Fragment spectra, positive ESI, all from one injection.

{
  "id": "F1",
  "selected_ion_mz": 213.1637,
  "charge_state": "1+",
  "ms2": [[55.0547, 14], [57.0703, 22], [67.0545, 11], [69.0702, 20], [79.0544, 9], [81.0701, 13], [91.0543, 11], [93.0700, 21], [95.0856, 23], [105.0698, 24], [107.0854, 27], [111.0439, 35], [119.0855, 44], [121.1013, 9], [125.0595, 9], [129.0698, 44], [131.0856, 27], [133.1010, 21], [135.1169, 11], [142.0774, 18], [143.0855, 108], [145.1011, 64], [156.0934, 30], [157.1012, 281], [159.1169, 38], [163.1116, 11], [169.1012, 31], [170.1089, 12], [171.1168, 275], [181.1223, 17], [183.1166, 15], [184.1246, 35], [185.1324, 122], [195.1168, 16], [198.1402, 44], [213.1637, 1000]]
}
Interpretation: Ion formula C16H21+; adduct and structure open. Eluted at 5.8 min.
Fragment ions: 55.0547: C4H7+ loss of C12H14; 57.0703: C4H9+ loss of C12H12; 69.0702: C5H9+ loss of C11H12; 81.0701: C6H9+ loss of C10H12; 93.0700: C7H9+ loss of C9H12; 95.0856: C7H11+ loss of C9H10; 105.0698: C8H9+ loss of C8H12; 107.0854: C8H11+ loss of C8H10; 119.0855: C9H11+ loss of C7H10; 129.0698: C10H9+ loss of C6H12; 131.0856: C10H11+ loss of C6H10; 133.1010: C10H13+ loss of C6H8; 143.0855: C11H11+ loss of C5H10; 145.1011: C11H13+ loss of C5H8; 156.0934: C12H12+•; 157.1012: C12H13+ loss of C4H8; 159.1169: C12H15+ loss of C4H6; 169.1012: C13H13+ loss of C3H8; 171.1168: C13H15+ loss of C3H6; 183.1166: C14H15+ loss of C2H6; 184.1246: C14H16+•; 185.1324: C14H17+ loss of C2H4; 198.1402: C15H18+•; 213.1637: precursor

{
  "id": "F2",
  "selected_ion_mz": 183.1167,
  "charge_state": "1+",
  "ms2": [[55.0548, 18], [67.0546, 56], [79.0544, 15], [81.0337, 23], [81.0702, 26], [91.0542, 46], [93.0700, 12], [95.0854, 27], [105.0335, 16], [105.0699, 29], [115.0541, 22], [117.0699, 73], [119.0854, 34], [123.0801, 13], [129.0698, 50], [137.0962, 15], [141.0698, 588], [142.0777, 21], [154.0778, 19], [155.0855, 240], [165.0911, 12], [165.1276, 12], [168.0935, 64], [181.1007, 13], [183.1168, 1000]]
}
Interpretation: Ion formula C14H15+; adduct and structure open. Eluted at 6.0 min.
Fragment ions: 67.0546: C5H7+ loss of C9H8; 81.0702: C6H9+ loss of C8H6; 91.0542: C7H7+ loss of C7H8; 95.0854: C7H11+ loss of C7H4; 105.0699: C8H9+ loss of C6H6; 117.0699: C9H9+ loss of C5H6; 119.0854: C9H11+ loss of C5H4; 129.0698: C10H9+ loss of C4H6; 141.0698: C11H9+ loss of C3H6; 155.0855: C12H11+ loss of C2H4; 168.0935: C13H12+•; 183.1168: precursor

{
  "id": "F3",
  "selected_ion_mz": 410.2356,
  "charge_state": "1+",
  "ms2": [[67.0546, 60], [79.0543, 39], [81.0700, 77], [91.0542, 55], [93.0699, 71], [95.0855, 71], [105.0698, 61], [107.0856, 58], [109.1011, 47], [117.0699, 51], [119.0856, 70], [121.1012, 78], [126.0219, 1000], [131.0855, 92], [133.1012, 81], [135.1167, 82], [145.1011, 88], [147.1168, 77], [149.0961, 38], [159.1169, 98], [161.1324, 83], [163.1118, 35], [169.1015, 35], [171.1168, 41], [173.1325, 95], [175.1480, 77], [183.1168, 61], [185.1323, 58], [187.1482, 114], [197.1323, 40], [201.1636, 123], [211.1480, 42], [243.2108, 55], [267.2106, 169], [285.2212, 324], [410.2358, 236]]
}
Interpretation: [M+H]+ of FA 20:5 amide of taurine, C22H35NO4S; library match, given at the level the spectrum supports. Eluted at 5.8 min.
Fragment ions: 79.0543: C6H7+; 81.0700: C6H9+; 91.0542: C7H7+; 93.0699: C7H9+; 95.0855: C7H11+; 105.0698: C8H9+; 107.0856: C8H11+; 109.1011: C8H13+; 117.0699: C9H9+; 119.0856: C9H11+; 121.1012: C9H13+; 126.0219: C2H8NO3S+; 131.0855: C10H11+; 133.1012: C10H13+; 135.1167: C10H15+; 145.1011: C11H13+; 147.1168: C11H15+; 149.0961: C10H13O+; 159.1169: C12H15+; 161.1324: C12H17+; 163.1118: C11H15O+; 169.1015: C13H13+; 171.1168: C13H15+; 173.1325: C13H17+; 175.1480: C13H19+; 183.1168: C14H15+; 185.1323: C14H17+; 187.1482: C14H19+; 197.1323: C15H17+; 201.1636: C15H21+; 211.1480: C16H19+ loss of C6H17NO4S; 243.2108: C18H27+ loss of C4H9NO4S; 267.2106: C20H27+ loss of C2H9NO4S; 285.2212: C20H29O+ loss of C2H7NO3S; 410.2358: precursor

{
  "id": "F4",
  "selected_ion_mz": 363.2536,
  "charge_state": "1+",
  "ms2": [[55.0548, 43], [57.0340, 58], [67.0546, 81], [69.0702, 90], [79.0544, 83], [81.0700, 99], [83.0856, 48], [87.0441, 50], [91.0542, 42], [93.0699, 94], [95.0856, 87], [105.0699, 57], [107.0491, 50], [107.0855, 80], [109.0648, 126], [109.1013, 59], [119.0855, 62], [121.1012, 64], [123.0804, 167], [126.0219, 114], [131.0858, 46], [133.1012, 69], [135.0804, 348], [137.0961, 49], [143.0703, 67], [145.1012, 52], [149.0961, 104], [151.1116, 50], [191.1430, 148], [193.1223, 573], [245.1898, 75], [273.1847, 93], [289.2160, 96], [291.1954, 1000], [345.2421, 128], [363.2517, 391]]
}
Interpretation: Best ion formula, uncertain: C22H35O4+. Eluted at 5.8 min.
Fragment ions: 55.0548: C4H7+; 57.0340: C3H5O+; 67.0546: C5H7+; 69.0702: C5H9+; 79.0544: C6H7+; 81.0700: C6H9+; 83.0856: C6H11+; 87.0441: C4H7O2+; 91.0542: C7H7+; 93.0699: C7H9+; 95.0856: C7H11+; 105.0699: C8H9+; 107.0491: C7H7O+; 107.0855: C8H11+; 109.0648: C7H9O+; 109.1013: C8H13+; 119.0855: C9H11+; 121.1012: C9H13+; 123.0804: C8H11O+; 131.0858: C10H11+; 133.1012: C10H13+; 135.0804: C9H11O+; 137.0961: C9H13O+; 143.0703: C7H11O3+; 145.1012: C11H13+; 149.0961: C10H13O+; 151.1116: C10H15O+; 191.1430: C13H19O+ loss of C9H16O3; 193.1223: C12H17O2+ loss of C10H18O2; 245.1898: C17H25O+ loss of C5H10O3; 273.1847: C18H25O2+ loss of C4H10O2; 289.2160: C19H29O2+ loss of C3H6O2; 291.1954: C18H27O3+ loss of C4H8O; 345.2421: C22H33O3+ loss of H2O; 363.2517: precursor

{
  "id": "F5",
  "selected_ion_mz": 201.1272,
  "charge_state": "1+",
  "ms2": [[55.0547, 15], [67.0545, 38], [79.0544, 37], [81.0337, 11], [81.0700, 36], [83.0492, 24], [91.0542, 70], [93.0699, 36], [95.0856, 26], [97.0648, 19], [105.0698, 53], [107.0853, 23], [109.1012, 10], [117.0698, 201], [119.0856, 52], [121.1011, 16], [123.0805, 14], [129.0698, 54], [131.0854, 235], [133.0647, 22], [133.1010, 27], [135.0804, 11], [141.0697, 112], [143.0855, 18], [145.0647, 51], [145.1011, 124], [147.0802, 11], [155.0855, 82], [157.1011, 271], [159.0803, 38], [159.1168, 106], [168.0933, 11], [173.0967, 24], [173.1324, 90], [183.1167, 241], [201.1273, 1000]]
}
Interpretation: Ion formula C14H17O+; adduct and structure open. Eluted at 6.0 min.
Fragment ions: 55.0547: C4H7+ loss of C10H10O; 67.0545: C5H7+ loss of C9H10O; 79.0544: C6H7+ loss of C8H10O; 81.0337: C5H5O+ loss of C9H12; 81.0700: C6H9+ loss of C8H8O; 83.0492: C5H7O+ loss of C9H10; 91.0542: C7H7+ loss of C7H10O; 93.0699: C7H9+ loss of C7H8O; 95.0856: C7H11+ loss of C7H6O; 97.0648: C6H9O+ loss of C8H8; 105.0698: C8H9+ loss of C6H8O; 107.0853: C8H11+ loss of C6H6O; 117.0698: C9H9+ loss of C5H8O; 119.0856: C9H11+ loss of C5H6O; 121.1011: C9H13+ loss of C5H4O; 123.0805: C8H11O+ loss of C6H6; 129.0698: C10H9+ loss of C4H8O; 131.0854: C10H11+ loss of C4H6O; 133.0647: C9H9O+ loss of C5H8; 133.1010: C10H13+ loss of C4H4O; 141.0697: C11H9+ loss of C3H8O; 143.0855: C11H11+ loss of C3H6O; 145.0647: C10H9O+ loss of C4H8; 145.1011: C11H13+ loss of C3H4O; 155.0855: C12H11+ loss of C2H6O; 157.1011: C12H13+ loss of C2H4O; 159.0803: C11H11O+ loss of C3H6; 159.1168: C12H15+ loss of C2H2O; 173.0967: C12H13O+ loss of C2H4; 173.1324: C13H17+ loss of CO; 183.1167: C14H15+ loss of H2O; 201.1273: precursor

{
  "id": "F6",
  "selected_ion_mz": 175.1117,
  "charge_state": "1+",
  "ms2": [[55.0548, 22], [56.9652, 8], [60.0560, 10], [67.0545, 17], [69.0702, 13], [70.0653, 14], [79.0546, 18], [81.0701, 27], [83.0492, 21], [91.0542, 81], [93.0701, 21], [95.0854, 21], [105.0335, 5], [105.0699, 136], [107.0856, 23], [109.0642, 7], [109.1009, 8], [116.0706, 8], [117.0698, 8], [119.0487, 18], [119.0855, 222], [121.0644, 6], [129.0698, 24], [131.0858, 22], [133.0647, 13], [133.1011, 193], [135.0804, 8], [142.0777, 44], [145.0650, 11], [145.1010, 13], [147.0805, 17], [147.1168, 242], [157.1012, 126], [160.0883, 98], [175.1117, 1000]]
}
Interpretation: Ion formula C12H15O+; adduct and structure open. Eluted at 5.8 min.
Fragment ions: 55.0548: C4H7+ loss of C8H8O; 67.0545: C5H7+ loss of C7H8O; 69.0702: C5H9+ loss of C7H6O; 79.0546: C6H7+ loss of C6H8O; 81.0701: C6H9+ loss of C6H6O; 83.0492: C5H7O+ loss of C7H8; 91.0542: C7H7+ loss of C5H8O; 93.0701: C7H9+ loss of C5H6O; 95.0854: C7H11+ loss of C5H4O; 105.0699: C8H9+ loss of C4H6O; 107.0856: C8H11+ loss of C4H4O; 119.0487: C8H7O+ loss of C4H8; 119.0855: C9H11+ loss of C3H4O; 129.0698: C10H9+ loss of C2H6O; 131.0858: C10H11+ loss of C2H4O; 133.0647: C9H9O+ loss of C3H6; 133.1011: C10H13+ loss of C2H2O; 142.0777: C11H10+•; 145.0650: C10H9O+ loss of C2H6; 145.1010: C11H13+ loss of CH2O; 147.0805: C10H11O+ loss of C2H4; 147.1168: C11H15+ loss of CO; 157.1012: C12H13+ loss of H2O; 160.0883: C11H12O+•; 175.1117: precursor

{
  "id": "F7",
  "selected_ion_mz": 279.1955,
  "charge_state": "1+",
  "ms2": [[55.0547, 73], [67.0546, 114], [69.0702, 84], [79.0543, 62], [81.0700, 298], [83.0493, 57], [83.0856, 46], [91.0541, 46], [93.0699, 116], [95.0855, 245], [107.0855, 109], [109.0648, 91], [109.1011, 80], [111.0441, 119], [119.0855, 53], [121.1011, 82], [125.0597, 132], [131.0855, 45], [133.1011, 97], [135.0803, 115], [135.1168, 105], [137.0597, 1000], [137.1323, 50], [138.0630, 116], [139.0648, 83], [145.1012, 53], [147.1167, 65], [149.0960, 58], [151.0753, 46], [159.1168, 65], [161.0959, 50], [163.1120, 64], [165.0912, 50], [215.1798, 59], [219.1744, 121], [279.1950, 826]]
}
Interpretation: Ion formula C17H27O3+; adduct and structure open. Eluted at 5.8 min.
Fragment ions: 55.0547: C4H7+; 67.0546: C5H7+; 69.0702: C5H9+; 79.0543: C6H7+; 81.0700: C6H9+ loss of C11H18O3; 83.0493: C5H7O+ loss of C12H20O2; 83.0856: C6H11+ loss of C11H16O3; 91.0541: C7H7+ loss of C10H20O3; 93.0699: C7H9+ loss of C10H18O3; 95.0855: C7H11+ loss of C10H16O3; 107.0855: C8H11+ loss of C9H16O3; 109.0648: C7H9O+ loss of C10H18O2; 109.1011: C8H13+ loss of C9H14O3; 111.0441: C6H7O2+ loss of C11H20O; 119.0855: C9H11+ loss of C8H16O3; 121.1011: C9H13+ loss of C8H14O3; 125.0597: C7H9O2+ loss of C10H18O; 131.0855: C10H11+ loss of C7H16O3; 133.1011: C10H13+ loss of C7H14O3; 135.0803: C9H11O+ loss of C8H16O2; 135.1168: C10H15+ loss of C7H12O3; 137.0597: C8H9O2+ loss of C9H18O; 137.1323: C10H17+ loss of C7H10O3; 145.1012: C11H13+ loss of C6H14O3; 147.1167: C11H15+ loss of C6H12O3; 149.0960: C10H13O+ loss of C7H14O2; 151.0753: C9H11O2+ loss of C8H16O; 159.1168: C12H15+ loss of C5H12O3; 161.0959: C11H13O+ loss of C6H14O2; 163.1120: C11H15O+ loss of C6H12O2; 165.0912: C10H13O2+ loss of C7H14O; 215.1798: C16H23+ loss of CH2O2 + H2O; 219.1744: C15H23O+ loss of C2H4O2; 279.1950: precursor

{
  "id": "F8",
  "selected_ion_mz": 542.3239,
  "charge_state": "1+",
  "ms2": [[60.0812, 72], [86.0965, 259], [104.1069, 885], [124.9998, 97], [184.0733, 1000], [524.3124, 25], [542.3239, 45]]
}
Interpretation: LPC 20:5, C28H48NO7P, [M+H]+; lysophosphatidylcholine by its class-specific fragments. Eluted at 5.8 min.
Fragment ions: 60.0812: C3H10N+; 86.0965: C5H12N+; 104.1069: C5H14NO+; 124.9998: C2H6O4P+; 184.0733: C5H15NO4P+; 542.3239: precursor

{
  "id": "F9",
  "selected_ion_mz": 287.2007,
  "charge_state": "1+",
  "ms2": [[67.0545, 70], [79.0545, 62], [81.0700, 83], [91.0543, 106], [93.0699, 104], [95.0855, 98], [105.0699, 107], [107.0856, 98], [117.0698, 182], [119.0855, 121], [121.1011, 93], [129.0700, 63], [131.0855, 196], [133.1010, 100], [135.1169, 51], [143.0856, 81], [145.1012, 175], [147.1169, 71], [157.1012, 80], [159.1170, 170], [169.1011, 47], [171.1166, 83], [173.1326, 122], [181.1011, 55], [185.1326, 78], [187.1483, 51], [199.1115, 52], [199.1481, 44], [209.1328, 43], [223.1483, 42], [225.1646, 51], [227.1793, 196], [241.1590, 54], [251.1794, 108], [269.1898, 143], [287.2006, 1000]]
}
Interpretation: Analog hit: FA 20:5;O | [M+H-H2O]+ | delta -14.0157 | -CH2. Ion formula C19H27O2+. The link is tentative. Eluted at 5.9 min.
Fragment ions: 67.0545: C5H7+; 79.0545: C6H7+; 81.0700: C6H9+; 91.0543: C7H7+ loss of C12H20O2; 93.0699: C7H9+ loss of C12H18O2; 95.0855: C7H11+ loss of C12H16O2; 105.0699: C8H9+ loss of C11H18O2; 107.0856: C8H11+ loss of C11H16O2; 117.0698: C9H9+ loss of C10H18O2; 119.0855: C9H11+ loss of C10H16O2; 121.1011: C9H13+ loss of C10H14O2; 129.0700: C10H9+ loss of C9H18O2; 131.0855: C10H11+ loss of C9H16O2; 133.1010: C10H13+ loss of C9H14O2; 135.1169: C10H15+ loss of C9H12O2; 143.0856: C11H11+ loss of C8H16O2; 145.1012: C11H13+ loss of C8H14O2; 147.1169: C11H15+ loss of C8H12O2; 157.1012: C12H13+ loss of C7H14O2; 159.1170: C12H15+ loss of C7H12O2; 169.1011: C13H13+ loss of C6H14O2; 171.1166: C13H15+ loss of C6H12O2; 173.1326: C13H17+ loss of C6H10O2; 185.1326: C14H17+ loss of C5H10O2; 187.1483: C14H19+ loss of C5H8O2; 199.1115: C14H15O+ loss of C5H12O; 199.1481: C15H19+ loss of C4H8O2; 223.1483: C17H19+ loss of C2H8O2; 227.1793: C17H23+ loss of C2H4O2; 241.1590: C17H21O+ loss of C2H6O; 251.1794: C19H23+ loss of 2 H2O; 269.1898: C19H25O+ loss of H2O; 287.2006: precursor

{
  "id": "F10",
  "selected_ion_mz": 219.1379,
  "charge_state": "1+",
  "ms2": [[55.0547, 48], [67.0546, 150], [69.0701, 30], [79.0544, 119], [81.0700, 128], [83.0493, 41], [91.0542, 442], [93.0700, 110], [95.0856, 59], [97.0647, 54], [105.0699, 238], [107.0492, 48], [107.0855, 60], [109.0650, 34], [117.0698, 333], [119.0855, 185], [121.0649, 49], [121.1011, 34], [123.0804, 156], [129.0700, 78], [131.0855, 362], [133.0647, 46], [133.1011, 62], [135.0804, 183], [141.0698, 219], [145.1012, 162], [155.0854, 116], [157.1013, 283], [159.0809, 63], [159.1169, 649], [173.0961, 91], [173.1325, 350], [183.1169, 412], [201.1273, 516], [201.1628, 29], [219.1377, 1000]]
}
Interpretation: Ion formula C14H19O2+; adduct and structure open. Eluted at 5.9 min.
Fragment ions: 55.0547: C4H7+ loss of C10H12O2; 67.0546: C5H7+ loss of C9H12O2; 69.0701: C5H9+ loss of C9H10O2; 79.0544: C6H7+ loss of C8H12O2; 81.0700: C6H9+ loss of C8H10O2; 83.0493: C5H7O+ loss of C9H12O; 91.0542: C7H7+ loss of C7H12O2; 93.0700: C7H9+ loss of C7H10O2; 95.0856: C7H11+ loss of C7H8O2; 97.0647: C6H9O+ loss of C8H10O; 105.0699: C8H9+ loss of C6H10O2; 107.0492: C7H7O+ loss of C7H12O; 107.0855: C8H11+ loss of C6H8O2; 109.0650: C7H9O+ loss of C7H10O; 117.0698: C9H9+ loss of C5H10O2; 119.0855: C9H11+ loss of C5H8O2; 121.0649: C8H9O+ loss of C6H10O; 121.1011: C9H13+ loss of C5H6O2; 123.0804: C8H11O+ loss of C6H8O; 129.0700: C10H9+ loss of C4H10O2; 131.0855: C10H11+ loss of C4H8O2; 133.0647: C9H9O+ loss of C5H10O; 133.1011: C10H13+ loss of C4H6O2; 135.0804: C9H11O+ loss of C5H8O; 141.0698: C11H9+ loss of C3H10O2; 145.1012: C11H13+ loss of C3H6O2; 155.0854: C12H11+ loss of C2H8O2; 157.1013: C12H13+ loss of C2H6O2; 159.0809: C11H11O+ loss of C3H8O; 159.1169: C12H15+ loss of C2H4O2; 173.0961: C12H13O+ loss of C2H6O; 173.1325: C13H17+ loss of CH2O2; 183.1169: C14H15+ loss of 2 H2O; 201.1273: C14H17O+ loss of H2O; 219.1377: precursor

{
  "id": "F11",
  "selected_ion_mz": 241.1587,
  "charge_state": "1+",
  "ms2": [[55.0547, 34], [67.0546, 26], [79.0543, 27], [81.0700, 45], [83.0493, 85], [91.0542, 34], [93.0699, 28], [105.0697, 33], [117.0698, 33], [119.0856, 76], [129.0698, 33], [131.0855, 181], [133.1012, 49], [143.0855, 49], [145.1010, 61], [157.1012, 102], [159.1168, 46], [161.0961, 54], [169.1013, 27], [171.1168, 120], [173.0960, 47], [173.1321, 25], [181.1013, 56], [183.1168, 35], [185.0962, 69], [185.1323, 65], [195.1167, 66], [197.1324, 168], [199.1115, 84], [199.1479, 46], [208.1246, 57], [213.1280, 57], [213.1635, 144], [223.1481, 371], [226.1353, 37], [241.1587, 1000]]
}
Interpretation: Ion formula C17H21O+; adduct and structure open. Eluted at 5.8 min.
Fragment ions: 55.0547: C4H7+ loss of C13H14O; 67.0546: C5H7+ loss of C12H14O; 79.0543: C6H7+ loss of C11H14O; 81.0700: C6H9+ loss of C11H12O; 83.0493: C5H7O+ loss of C12H14; 91.0542: C7H7+ loss of C10H14O; 93.0699: C7H9+ loss of C10H12O; 105.0697: C8H9+ loss of C9H12O; 117.0698: C9H9+ loss of C8H12O; 119.0856: C9H11+ loss of C8H10O; 129.0698: C10H9+ loss of C7H12O; 131.0855: C10H11+ loss of C7H10O; 133.1012: C10H13+ loss of C7H8O; 143.0855: C11H11+ loss of C6H10O; 145.1010: C11H13+ loss of C6H8O; 157.1012: C12H13+ loss of C5H8O; 159.1168: C12H15+ loss of C5H6O; 161.0961: C11H13O+ loss of C6H8; 169.1013: C13H13+ loss of C4H8O; 171.1168: C13H15+ loss of C4H6O; 173.0960: C12H13O+ loss of C5H8; 173.1321: C13H17+ loss of C4H4O; 181.1013: C14H13+ loss of C3H8O; 183.1168: C14H15+ loss of C3H6O; 185.0962: C13H13O+ loss of C4H8; 185.1323: C14H17+ loss of C3H4O; 195.1167: C15H15+ loss of C2H6O; 197.1324: C15H17+ loss of C2H4O; 199.1115: C14H15O+ loss of C3H6; 199.1479: C15H19+ loss of C2H2O; 208.1246: C16H16+•; 213.1280: C15H17O+ loss of C2H4; 213.1635: C16H21+ loss of CO; 223.1481: C17H19+ loss of H2O; 241.1587: precursor

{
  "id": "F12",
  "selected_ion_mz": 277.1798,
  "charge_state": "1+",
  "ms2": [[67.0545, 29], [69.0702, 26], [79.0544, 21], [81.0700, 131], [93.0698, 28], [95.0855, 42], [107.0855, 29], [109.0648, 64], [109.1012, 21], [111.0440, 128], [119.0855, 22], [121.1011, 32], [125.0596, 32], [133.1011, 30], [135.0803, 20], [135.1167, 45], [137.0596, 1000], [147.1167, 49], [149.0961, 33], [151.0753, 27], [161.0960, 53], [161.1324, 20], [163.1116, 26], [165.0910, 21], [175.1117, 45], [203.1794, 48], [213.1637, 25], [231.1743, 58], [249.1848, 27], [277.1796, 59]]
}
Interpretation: Ion formula C17H25O3+; adduct and structure open. Eluted at 5.8 min.
Fragment ions: 81.0700: C6H9+ loss of C11H16O3; 95.0855: C7H11+ loss of C10H14O3; 109.0648: C7H9O+ loss of C10H16O2; 111.0440: C6H7O2+ loss of C11H18O; 135.1167: C10H15+ loss of C7H10O3; 137.0596: C8H9O2+ loss of C9H16O; 147.1167: C11H15+ loss of C6H10O3; 161.0960: C11H13O+ loss of C6H12O2; 175.1117: C12H15O+ loss of C5H10O2; 203.1794: C15H23+ loss of C2H2O3; 231.1743: C16H23O+ loss of CH2O2; 277.1796: precursor

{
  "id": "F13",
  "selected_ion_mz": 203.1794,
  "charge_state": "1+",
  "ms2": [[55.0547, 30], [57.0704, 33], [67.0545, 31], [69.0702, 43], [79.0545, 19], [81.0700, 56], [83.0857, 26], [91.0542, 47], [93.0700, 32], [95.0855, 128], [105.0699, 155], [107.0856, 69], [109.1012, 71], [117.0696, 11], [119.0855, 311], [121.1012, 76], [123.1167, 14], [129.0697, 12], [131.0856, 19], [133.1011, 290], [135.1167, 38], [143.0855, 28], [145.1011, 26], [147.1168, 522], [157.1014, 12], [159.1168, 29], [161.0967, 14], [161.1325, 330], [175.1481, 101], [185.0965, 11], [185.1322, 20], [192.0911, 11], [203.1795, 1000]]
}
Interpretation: Ion formula C15H23+; adduct and structure open. Eluted at 5.8 min.
Fragment ions: 55.0547: C4H7+ loss of C11H16; 57.0704: C4H9+ loss of C11H14; 67.0545: C5H7+ loss of C10H16; 69.0702: C5H9+ loss of C10H14; 81.0700: C6H9+ loss of C9H14; 83.0857: C6H11+ loss of C9H12; 91.0542: C7H7+ loss of C8H16; 93.0700: C7H9+ loss of C8H14; 95.0855: C7H11+ loss of C8H12; 105.0699: C8H9+ loss of C7H14; 107.0856: C8H11+ loss of C7H12; 109.1012: C8H13+ loss of C7H10; 119.0855: C9H11+ loss of C6H12; 121.1012: C9H13+ loss of C6H10; 133.1011: C10H13+ loss of C5H10; 135.1167: C10H15+ loss of C5H8; 145.1011: C11H13+ loss of C4H10; 147.1168: C11H15+ loss of C4H8; 159.1168: C12H15+ loss of C3H8; 161.1325: C12H17+ loss of C3H6; 175.1481: C13H19+ loss of C2H4; 203.1795: precursor

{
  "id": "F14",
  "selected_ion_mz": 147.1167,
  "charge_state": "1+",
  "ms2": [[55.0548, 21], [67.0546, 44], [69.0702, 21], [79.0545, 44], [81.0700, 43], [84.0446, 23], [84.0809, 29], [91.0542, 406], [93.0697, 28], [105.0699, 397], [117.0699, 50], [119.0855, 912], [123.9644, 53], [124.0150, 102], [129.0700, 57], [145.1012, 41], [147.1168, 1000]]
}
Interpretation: Ion formula C11H15+; adduct and structure open. Eluted at 5.8 min.
Fragment ions: 67.0546: C5H7+ loss of C6H8; 79.0545: C6H7+ loss of C5H8; 81.0700: C6H9+ loss of C5H6; 91.0542: C7H7+ loss of C4H8; 105.0699: C8H9+ loss of C3H6; 117.0699: C9H9+ loss of C2H6; 119.0855: C9H11+ loss of C2H4; 147.1168: precursor

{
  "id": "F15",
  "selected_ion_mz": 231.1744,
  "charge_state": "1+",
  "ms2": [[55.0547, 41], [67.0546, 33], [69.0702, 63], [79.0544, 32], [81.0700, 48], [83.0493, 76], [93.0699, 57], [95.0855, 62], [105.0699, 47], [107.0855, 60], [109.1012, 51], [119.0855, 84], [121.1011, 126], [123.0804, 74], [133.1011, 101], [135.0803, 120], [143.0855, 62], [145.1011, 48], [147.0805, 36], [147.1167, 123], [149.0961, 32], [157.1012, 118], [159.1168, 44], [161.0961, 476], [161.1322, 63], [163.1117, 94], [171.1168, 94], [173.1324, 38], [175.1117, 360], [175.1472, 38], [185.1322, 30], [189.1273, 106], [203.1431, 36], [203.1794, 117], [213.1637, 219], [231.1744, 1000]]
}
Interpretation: Ion formula C16H23O+; adduct and structure open. Eluted at 5.8 min.
Fragment ions: 55.0547: C4H7+ loss of C12H16O; 67.0546: C5H7+ loss of C11H16O; 69.0702: C5H9+ loss of C11H14O; 79.0544: C6H7+ loss of C10H16O; 81.0700: C6H9+ loss of C10H14O; 83.0493: C5H7O+ loss of C11H16; 93.0699: C7H9+ loss of C9H14O; 95.0855: C7H11+ loss of C9H12O; 105.0699: C8H9+ loss of C8H14O; 107.0855: C8H11+ loss of C8H12O; 109.1012: C8H13+ loss of C8H10O; 119.0855: C9H11+ loss of C7H12O; 121.1011: C9H13+ loss of C7H10O; 123.0804: C8H11O+ loss of C8H12; 133.1011: C10H13+ loss of C6H10O; 135.0803: C9H11O+ loss of C7H12; 143.0855: C11H11+ loss of C5H12O; 145.1011: C11H13+ loss of C5H10O; 147.0805: C10H11O+ loss of C6H12; 147.1167: C11H15+ loss of C5H8O; 149.0961: C10H13O+ loss of C6H10; 157.1012: C12H13+ loss of C4H10O; 159.1168: C12H15+ loss of C4H8O; 161.0961: C11H13O+ loss of C5H10; 161.1322: C12H17+ loss of C4H6O; 163.1117: C11H15O+ loss of C5H8; 171.1168: C13H15+ loss of C3H8O; 173.1324: C13H17+ loss of C3H6O; 175.1117: C12H15O+ loss of C4H8; 175.1472: C13H19+ loss of C3H4O; 185.1322: C14H17+ loss of C2H6O; 189.1273: C13H17O+ loss of C3H6; 203.1431: C14H19O+ loss of C2H4; 203.1794: C15H23+ loss of CO; 213.1637: C16H21+ loss of H2O; 231.1744: precursor

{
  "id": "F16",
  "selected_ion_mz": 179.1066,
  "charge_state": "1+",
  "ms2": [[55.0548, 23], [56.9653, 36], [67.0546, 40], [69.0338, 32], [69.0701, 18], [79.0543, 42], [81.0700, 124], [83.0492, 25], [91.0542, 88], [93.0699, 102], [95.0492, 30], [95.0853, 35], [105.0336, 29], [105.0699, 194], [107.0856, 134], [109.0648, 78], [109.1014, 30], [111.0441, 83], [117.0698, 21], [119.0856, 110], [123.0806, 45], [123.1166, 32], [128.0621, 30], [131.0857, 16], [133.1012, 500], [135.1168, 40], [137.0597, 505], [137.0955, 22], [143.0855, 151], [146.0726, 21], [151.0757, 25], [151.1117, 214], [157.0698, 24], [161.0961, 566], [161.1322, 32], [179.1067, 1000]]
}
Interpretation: Ion C11H15O2+, likely [M+H]+ of C11H14O2; structure open. Eluted at 5.9 min.
Fragment ions: 55.0548: C4H7+ loss of C7H8O2; 67.0546: C5H7+ loss of C6H8O2; 69.0338: C4H5O+ loss of C7H10O; 79.0543: C6H7+ loss of C5H8O2; 81.0700: C6H9+ loss of C5H6O2; 83.0492: C5H7O+ loss of C6H8O; 91.0542: C7H7+ loss of C4H8O2; 93.0699: C7H9+ loss of C4H6O2; 95.0492: C6H7O+ loss of C5H8O; 95.0853: C7H11+ loss of C4H4O2; 105.0336: C7H5O+ loss of C4H10O; 105.0699: C8H9+ loss of C3H6O2; 107.0856: C8H11+ loss of C3H4O2; 109.0648: C7H9O+ loss of C4H6O; 109.1014: C8H13+ loss of C3H2O2; 111.0441: C6H7O2+ loss of C5H8; 119.0856: C9H11+ loss of C2H4O2; 123.0806: C8H11O+ loss of C3H4O; 123.1166: C9H15+ loss of C2O2; 133.1012: C10H13+ loss of CH2O2; 135.1168: C10H15+ loss of CO2; 137.0597: C8H9O2+ loss of C3H6; 143.0855: C11H11+ loss of 2 H2O; 151.0757: C9H11O2+ loss of C2H4; 151.1117: C10H15O+ loss of CO; 161.0961: C11H13O+ loss of H2O; 179.1067: precursor

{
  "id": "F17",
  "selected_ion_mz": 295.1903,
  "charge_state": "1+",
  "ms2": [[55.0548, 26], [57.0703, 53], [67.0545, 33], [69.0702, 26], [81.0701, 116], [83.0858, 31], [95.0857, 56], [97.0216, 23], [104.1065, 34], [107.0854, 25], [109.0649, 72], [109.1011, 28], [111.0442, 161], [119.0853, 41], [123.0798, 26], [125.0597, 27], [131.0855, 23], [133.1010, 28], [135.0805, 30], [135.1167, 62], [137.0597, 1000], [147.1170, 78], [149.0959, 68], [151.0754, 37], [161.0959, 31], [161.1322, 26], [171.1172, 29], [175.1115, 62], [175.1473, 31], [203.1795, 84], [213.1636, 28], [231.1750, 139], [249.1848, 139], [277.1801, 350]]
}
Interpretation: Ion C17H27O4+, likely [M+H]+ of C17H26O4; structure open. Eluted at 5.9 min.
Fragment ions: 57.0703: C4H9+; 81.0701: C6H9+; 95.0857: C7H11+; 109.0649: C7H9O+ loss of C10H18O3; 111.0442: C6H7O2+ loss of C11H20O2; 119.0853: C9H11+ loss of C8H16O4; 135.1167: C10H15+ loss of C7H12O4; 137.0597: C8H9O2+ loss of C9H18O2; 147.1170: C11H15+ loss of C6H12O4; 149.0959: C10H13O+ loss of C7H14O3; 175.1115: C12H15O+ loss of C5H12O3; 203.1795: C15H23+ loss of C2H4O4; 231.1750: C16H23O+ loss of CH2O2 + H2O; 249.1848: C16H25O2+ loss of CH2O2; 277.1801: C17H25O3+ loss of H2O

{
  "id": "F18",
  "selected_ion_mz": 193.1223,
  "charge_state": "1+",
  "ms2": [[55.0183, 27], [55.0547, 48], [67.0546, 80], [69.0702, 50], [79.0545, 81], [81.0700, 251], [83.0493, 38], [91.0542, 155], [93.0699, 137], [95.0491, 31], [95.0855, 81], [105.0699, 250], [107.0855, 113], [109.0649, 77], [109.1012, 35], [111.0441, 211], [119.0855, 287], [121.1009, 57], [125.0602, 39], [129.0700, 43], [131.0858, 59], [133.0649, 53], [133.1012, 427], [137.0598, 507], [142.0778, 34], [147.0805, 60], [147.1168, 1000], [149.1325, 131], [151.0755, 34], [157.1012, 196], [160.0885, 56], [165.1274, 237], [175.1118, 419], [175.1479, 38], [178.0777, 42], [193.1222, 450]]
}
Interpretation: Ion C12H17O2+, likely [M+H]+ of C12H16O2; structure open. Eluted at 5.9 min.
Fragment ions: 55.0547: C4H7+ loss of C8H10O2; 67.0546: C5H7+ loss of C7H10O2; 69.0702: C5H9+ loss of C7H8O2; 79.0545: C6H7+ loss of C6H10O2; 81.0700: C6H9+ loss of C6H8O2; 91.0542: C7H7+ loss of C5H10O2; 93.0699: C7H9+ loss of C5H8O2; 95.0855: C7H11+ loss of C5H6O2; 105.0699: C8H9+ loss of C4H8O2; 107.0855: C8H11+ loss of C4H6O2; 109.0649: C7H9O+ loss of C5H8O; 111.0441: C6H7O2+ loss of C6H10; 119.0855: C9H11+ loss of C3H6O2; 121.1009: C9H13+ loss of C3H4O2; 129.0700: C10H9+ loss of C2H8O2; 131.0858: C10H11+ loss of C2H6O2; 133.0649: C9H9O+ loss of C3H8O; 133.1012: C10H13+ loss of C2H4O2; 137.0598: C8H9O2+ loss of C4H8; 147.0805: C10H11O+ loss of C2H6O; 147.1168: C11H15+ loss of CH2O2; 149.1325: C11H17+ loss of CO2; 157.1012: C12H13+ loss of 2 H2O; 165.1274: C11H17O+ loss of CO; 175.1118: C12H15O+ loss of H2O; 193.1222: precursor

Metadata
Source given for the study: environmental samples
Acquired on: Q Exactive
This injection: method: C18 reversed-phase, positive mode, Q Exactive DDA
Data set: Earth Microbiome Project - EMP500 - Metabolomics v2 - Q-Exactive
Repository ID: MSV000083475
